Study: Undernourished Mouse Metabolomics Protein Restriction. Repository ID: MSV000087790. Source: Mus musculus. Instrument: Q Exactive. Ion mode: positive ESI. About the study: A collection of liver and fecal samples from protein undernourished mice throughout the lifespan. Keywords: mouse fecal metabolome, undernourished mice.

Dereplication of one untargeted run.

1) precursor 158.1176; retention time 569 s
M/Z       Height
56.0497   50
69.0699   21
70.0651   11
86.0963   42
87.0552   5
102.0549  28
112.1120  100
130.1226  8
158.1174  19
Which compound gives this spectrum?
C8H16NO2+; most likely C8H15NO2 as [M+H]+. No structure assigned. Likely class: Carboxylic acids and derivatives. Confidence 0.87.
Fragment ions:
56.0497 = C3H6N+
69.0699 = C5H9+ loss of C3H7NO2
70.0651 = C4H8N+ loss of C4H8O2
86.0963 = C5H12N+ loss of C3H4O2
102.0549 = C4H8NO2+ loss of C4H8
112.1120 = C7H14N+ loss of CH2O2
130.1226 = C7H16NO+ loss of CO
158.1174 = C8H16NO2+ precursor
Possible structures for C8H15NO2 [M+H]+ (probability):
2-(ethenylamino)-4-methylpentanoic acid, C=CNC(CC(C)C)C(=O)O (13%)
2-methyl-4-(2-methylpropyl)-1,3-oxazolidin-5-one, CC(C)CC1NC(C)OC1=O (4%)
none of these (83%)

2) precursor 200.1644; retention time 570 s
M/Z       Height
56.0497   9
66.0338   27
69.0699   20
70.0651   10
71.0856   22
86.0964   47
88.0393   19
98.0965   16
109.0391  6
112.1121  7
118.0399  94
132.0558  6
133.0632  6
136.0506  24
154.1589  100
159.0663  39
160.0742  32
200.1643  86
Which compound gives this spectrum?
The ion is C11H22NO2+. Likely class: Carboxylic acids and derivatives. Confidence 0.99.
Fragment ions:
56.0497 = C3H6N+
66.0338 = C4H4N+
69.0699 = C5H9+
70.0651 = C4H8N+
71.0856 = C5H11+
86.0964 = C5H12N+
88.0393 = C3H6NO2+
98.0965 = C6H12N+
112.1121 = C7H14N+ loss of C4H8O2
154.1589 = C10H20N+ loss of CH2O2
200.1643 = C11H22NO2+ precursor

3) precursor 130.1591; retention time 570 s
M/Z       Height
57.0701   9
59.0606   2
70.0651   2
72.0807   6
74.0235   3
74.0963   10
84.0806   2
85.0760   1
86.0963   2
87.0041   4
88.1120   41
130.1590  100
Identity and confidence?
The ion is C8H20N+. Likely class: Organonitrogen compounds. Confidence 1.00.
Fragment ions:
57.0701 = C4H9+ loss of C4H11N
72.0807 = C4H10N+ loss of C4H10
74.0963 = C4H12N+ loss of C4H8
86.0963 = C5H12N+ loss of C3H8
88.1120 = C5H14N+ loss of C3H6
130.1590 = C8H20N+ precursor

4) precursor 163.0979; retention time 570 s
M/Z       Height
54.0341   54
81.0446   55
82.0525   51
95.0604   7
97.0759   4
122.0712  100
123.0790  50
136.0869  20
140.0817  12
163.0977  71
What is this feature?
The ion is C8H11N4+. Confidence 1.00.
Fragment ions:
54.0341 = C3H4N+
81.0446 = C4H5N2+ loss of C4H6N2
95.0604 = C5H7N2+ loss of C3H4N2
122.0712 = C6H8N3+ loss of C2H3N
123.0790 = C6H9N3+•
136.0869 = C7H10N3+ loss of HCN
163.0977 = C8H11N4+ precursor

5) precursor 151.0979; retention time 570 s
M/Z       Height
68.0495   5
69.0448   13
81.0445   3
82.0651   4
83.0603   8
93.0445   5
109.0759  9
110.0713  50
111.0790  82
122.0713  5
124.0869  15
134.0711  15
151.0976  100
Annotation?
The ion is C7H11N4+. Confidence 0.99.
Fragment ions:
68.0495 = C4H6N+ loss of C3H5N3
69.0448 = C3H5N2+ loss of C4H6N2
82.0651 = C5H8N+ loss of C2H3N3
83.0603 = C4H7N2+ loss of C3H4N2
93.0445 = C5H5N2+ loss of C2H6N2
109.0759 = C6H9N2+ loss of CH2N2
110.0713 = C5H8N3+ loss of C2H3N
122.0713 = C6H8N3+ loss of CH3N
124.0869 = C6H10N3+ loss of HCN
134.0711 = C7H8N3+ loss of NH3
151.0976 = C7H11N4+ precursor

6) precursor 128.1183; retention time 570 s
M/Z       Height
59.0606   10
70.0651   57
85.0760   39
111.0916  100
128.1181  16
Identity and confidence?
The ion is C6H14N3+. Confidence 1.00.
Fragment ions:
59.0606 = C2H7N2+ loss of C4H7N
70.0651 = C4H8N+ loss of C2H6N2
85.0760 = C4H9N2+ loss of C2H5N
111.0916 = C6H11N2+ loss of NH3
128.1181 = C6H14N3+ precursor
Possible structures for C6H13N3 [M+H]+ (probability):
2-(2-methyl-4,5-dihydroimidazol-1-yl)ethanamine, CC1=NCCN1CCN (10%)
none of these (90%)

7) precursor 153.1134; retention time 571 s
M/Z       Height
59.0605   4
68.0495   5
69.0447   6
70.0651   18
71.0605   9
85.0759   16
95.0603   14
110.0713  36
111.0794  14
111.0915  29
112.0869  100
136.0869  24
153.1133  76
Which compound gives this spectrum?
The ion is C7H13N4+. Confidence 1.00.
Fragment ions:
59.0605 = C2H7N2+ loss of C5H6N2
68.0495 = C4H6N+ loss of C3H7N3
69.0447 = C3H5N2+ loss of C4H8N2
70.0651 = C4H8N+ loss of C3H5N3
71.0605 = C3H7N2+ loss of C4H6N2
85.0759 = C4H9N2+ loss of C3H4N2
95.0603 = C5H7N2+ loss of C2H6N2
110.0713 = C5H8N3+ loss of C2H5N
111.0915 = C6H11N2+ loss of CH2N2
112.0869 = C5H10N3+ loss of C2H3N
136.0869 = C7H10N3+ loss of NH3
153.1133 = C7H13N4+ precursor

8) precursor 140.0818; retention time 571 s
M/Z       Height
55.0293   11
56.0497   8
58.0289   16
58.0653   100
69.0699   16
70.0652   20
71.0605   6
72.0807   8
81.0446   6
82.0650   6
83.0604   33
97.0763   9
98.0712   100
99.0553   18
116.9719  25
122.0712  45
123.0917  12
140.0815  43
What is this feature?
The ion is C6H10N3O+. Confidence 1.00.
Fragment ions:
55.0293 = C2H3N2+ loss of C4H7NO
56.0497 = C3H6N+ loss of C3H4N2O
58.0289 = C2H4NO+ loss of C4H6N2
58.0653 = C3H8N+ loss of C3H2N2O
69.0699 = C5H9+ loss of CHN3O
70.0652 = C4H8N+ loss of C2H2N2O
71.0605 = C3H7N2+ loss of C3H3NO
72.0807 = C4H10N+ loss of C2N2O
81.0446 = C4H5N2+ loss of C2H5NO
82.0650 = C5H8N+ loss of CH2N2O
83.0604 = C4H7N2+ loss of C2H3NO
97.0763 = C5H9N2+ loss of HNCO
98.0712 = C4H8N3+ loss of C2H2O
99.0553 = C4H7N2O+ loss of C2H3N
122.0712 = C6H8N3+ loss of H2O
140.0815 = C6H10N3O+ precursor
